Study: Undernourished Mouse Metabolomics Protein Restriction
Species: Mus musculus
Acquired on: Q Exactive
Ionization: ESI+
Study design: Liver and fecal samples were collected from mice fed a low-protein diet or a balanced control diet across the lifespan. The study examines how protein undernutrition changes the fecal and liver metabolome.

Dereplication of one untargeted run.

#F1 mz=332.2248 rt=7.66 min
55.0544 <0.028> "C4H7+"
56.0497 <0.436> "C3H6N+"
57.0701 <0.190> "C4H9+"
61.0107 <0.168> "C2H5S+"
67.0542 <0.039> "C5H7+"
71.0855 <0.077> "C5H11+"
81.0696 <0.042> "C6H9+"
83.0854 <0.023> "C6H11+"
85.1012 <0.039> "C6H13+"
87.0263 <0.038>
95.0854 <0.091> "C7H11+"
102.0549 <0.071> "C4H8NO2+"
104.0527 <0.895> "C4H10NS+"
109.1010 <0.038> "C8H13+"
133.0317 <0.423> "C5H9O2S+ (C12H25NO lost)"
139.1118 <0.023>
150.0583 <1.000> "C5H12NO2S+ (C12H22O lost)"
183.1742 <0.032> "C12H23O+ (C5H11NO2S lost)"
203.1277 <0.027>
238.2171 <0.043> "C15H28NO+ (C2H6O2S lost)"
259.1901 <0.030>
284.2216 <0.145> "C16H30NO3+ (CH4S lost)"
Assignment: Putatively Met-C12:0 (C17H33NO3S, [M+H]+): CCCCCCCCCCCC(=O)NC(CCSC)C(=O)O Branching and double-bond position are not determined by this spectrum.

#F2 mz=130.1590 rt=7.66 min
57.0701 <0.057> "C4H9+ (C4H11N lost)"
74.0235 <0.037>
74.0963 <0.084> "C4H12N+ (C4H8 lost)"
77.9987 <0.097>
84.0807 <0.042>
86.0062 <0.014>
86.0963 <0.021> "C5H12N+ (C3H8 lost)"
87.0040 <0.423>
88.1120 <0.487> "C5H14N+ (C3H6 lost)"
96.0093 <0.026>
113.9636 <0.084>
130.1590 <1.000> "precursor"
Assignment: The ion is C8H20N+. Class: Organonitrogen compounds. Estimated probability 1.00.

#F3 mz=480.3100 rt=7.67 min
55.0545 <0.161> "C4H7+"
57.0337 <0.096> "C3H5O+"
57.0701 <0.071> "C4H9+"
67.0543 <0.129> "C5H7+"
69.0699 <0.251> "C5H9+"
71.0855 <0.046> "C5H11+"
79.0542 <0.047> "C6H7+"
81.0698 <0.175> "C6H9+"
83.0855 <0.181> "C6H11+"
85.0283 <0.023>
85.1010 <0.025>
93.0699 <0.086> "C7H9+"
95.0854 <0.173> "C7H11+"
97.0647 <0.021>
97.1012 <0.097> "C7H13+"
104.1070 <0.059>
107.0854 <0.052> "C8H11+"
109.1009 <0.085> "C8H13+"
111.0807 <0.024>
121.1013 <0.073> "C9H13+"
135.1166 <0.046> "C10H15+"
149.0964 <0.049> "C10H13O+"
149.1324 <0.037>
165.0909 <0.100> "C10H13O2+"
166.0945 <0.023>
308.2935 <0.025>
339.2887 <1.000> "C21H39O3+ (C2H8NO4P lost)"
Assignment: Level 3: LPE 18:1 | C23H46NO7P | [M+H]+.
